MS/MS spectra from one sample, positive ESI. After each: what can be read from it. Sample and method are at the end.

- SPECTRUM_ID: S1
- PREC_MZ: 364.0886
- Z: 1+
> 59.0614	109 [C2H7N2+]
> 74.0970	32
> 88.1128	71 [C5H14N+]
> 91.9306	33
> 93.0707	76 [C7H9+]
> 102.1286	51
> 120.0812	250 [C8H10N+]
> 136.0761	80 [C8H10NO+]
> 150.0917	118 [C9H12NO+]
> 151.0995	66
> 168.1023	313 [C9H14NO2+ (C8H5ClN2S lost)]
> 182.0639	999 [C9H12NOS+ (C8H7ClN2O lost)]
> 183.0326	250 [C8H8ClN2O+ (C9H11NOS lost)]
> 183.0671	76
> 331.1088	122 [C17H18ClN3O2+•]
> 364.0888	927 [C17H19ClN3O2S+ (precursor)]
Assignment: C17H19ClN3O2S+; most likely C17H18ClN3O2S as [M+H]+. No structure assigned. Likely class: Benzimidazoles. Confidence 0.99. RT 2.0 min.
Candidates for C17H18ClN3O2S [M+H]+, with the chance of each: COc1cc2nc(SCc3ncc(C)c(OC)c3C)[nH]c2cc1Cl (in silico) 12%; none of these 88%

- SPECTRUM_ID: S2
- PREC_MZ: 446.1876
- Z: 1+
> 59.0613	999 [C2H7N2+]
> 71.0864	74 [C5H11+]
> 85.1019	78 [C6H13+]
> 88.1128	360 [C5H14N+]
> 100.1128	334 [C6H14N+]
> 102.1284	106 [C6H16N+]
> 103.0548	125 [C8H7+]
> 111.0559	152 [C5H7N2O+]
> 120.0562	72 [C6H6N3+]
> 121.0654	94 [C8H9O+]
> 131.0609	247 [C8H7N2+]
> 139.0506	142 [C6H7N2O2+]
> 149.0237	787 [C8H5O3+]
> 150.0666	123 [C7H8N3O+]
> 167.0165	617 [C8H7O2S+]
> 167.0337	106
> 256.1085	70
> 286.0650	385 [C14H12N3O2S+ (C7H16N2O2 lost)]
> 304.0753	160 [C14H14N3O3S+ (C7H14N2O lost)]
> 321.1023	962 [C14H17N4O3S+ (C7H11NO lost)]
> 322.1035	121
> 347.0816	250 [C15H15N4O4S+ (C6H13N lost)]
Assignment: C21H28N5O4S+; most likely C21H27N5O4S as [M+H]+. No structure assigned. Likely class: Benzene and substituted derivatives. Confidence 1.00. RT 1.9 min.
Candidates for C21H27N5O4S [M+H]+, with the chance of each: Cc1cncc(C(=O)NCCc2ccc(S(=O)(=O)NC(=O)NC3CCCCC3)cc2)n1 13%; none of these 87%

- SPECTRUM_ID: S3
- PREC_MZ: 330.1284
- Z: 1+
> 59.0613	344
> 74.0973	45
> 88.1128	85
> 93.0706	82 [C7H9+]
> 102.1285	31
> 120.0813	335 [C8H10N+]
> 136.0760	126 [C8H10NO+ (C9H10N2OS lost)]
> 149.0713	479 [C8H9N2O+ (C9H11NOS lost)]
> 150.0916	160 [C9H12NO+ (C8H8N2OS lost)]
> 151.0996	135 [C9H13NO+•]
> 168.1022	335 [C9H14NO2+ (C8H6N2S lost)]
> 182.0639	962 [C9H12NOS+ (C8H8N2O lost)]
> 183.0671	67
> 297.1480	175 [C17H19N3O2+•]
> 330.1276	999 [C17H20N3O2S+ (precursor)]
Assignment: Level 3: C17H19N3O2S | [M+H]+ | Ufiprazole or isomer | COc1ccc2[nH]c(SCc3ncc(C)c(OC)c3C)nc2c1. RT 1.8 min.

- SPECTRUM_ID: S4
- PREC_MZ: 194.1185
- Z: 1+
> 58.0661	181 [C3H8N+ (C8H8O2 lost)]
> 89.0608	54
> 107.0496	49 [C7H7O+ (C4H9NO lost)]
> 116.9683	31
> 135.0445	710 [C8H7O2+ (C3H9N lost)]
> 135.1169	42 [C10H15+ (CHNO2 lost)]
> 136.0477	46
> 154.0954	62
> 159.1171	33
> 194.1181	999 [C11H16NO2+ (precursor)]
Assignment: Ion formula C11H16NO2+; adduct and structure open. Confidence 1.00. RT 0.2 min.
Candidates for C11H16NO2 [M]+, with the chance of each: (4-carboxyphenyl)methyl-trimethylazanium, C[N+](C)(C)Cc1ccc(C(=O)O)cc1 15%; none of these 85%

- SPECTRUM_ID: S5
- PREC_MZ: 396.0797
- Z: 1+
> 59.0613	999 [C2H7N2+]
> 88.1128	106 [C5H14N+]
> 102.1286	37
> 119.0862	55 [C9H11+]
> 120.0814	75 [C8H10N+]
> 136.0763	32
> 150.0919	45 [C9H12NO+]
> 151.0994	47
> 166.0866	101 [C9H12NO2+]
> 168.1023	180 [C9H14NO2+]
> 183.0324	118 [C8H8ClN2O+]
> 214.0534	44 [C9H12NO3S+ (C8H7ClN2O lost)]
> 332.1169	76 [C17H19ClN3O2+ (O2S lost)]
> 378.2664	96
> 396.0794	264 [C17H19ClN3O4S+ (precursor)]
Assignment: C17H19ClN3O4S+; most likely C17H18ClN3O4S as [M+H]+. No structure assigned. Confidence 0.96. RT 2.0 min.

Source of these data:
Source: Homo sapiens
Mass spectrometer: Q-Exactive
Preparation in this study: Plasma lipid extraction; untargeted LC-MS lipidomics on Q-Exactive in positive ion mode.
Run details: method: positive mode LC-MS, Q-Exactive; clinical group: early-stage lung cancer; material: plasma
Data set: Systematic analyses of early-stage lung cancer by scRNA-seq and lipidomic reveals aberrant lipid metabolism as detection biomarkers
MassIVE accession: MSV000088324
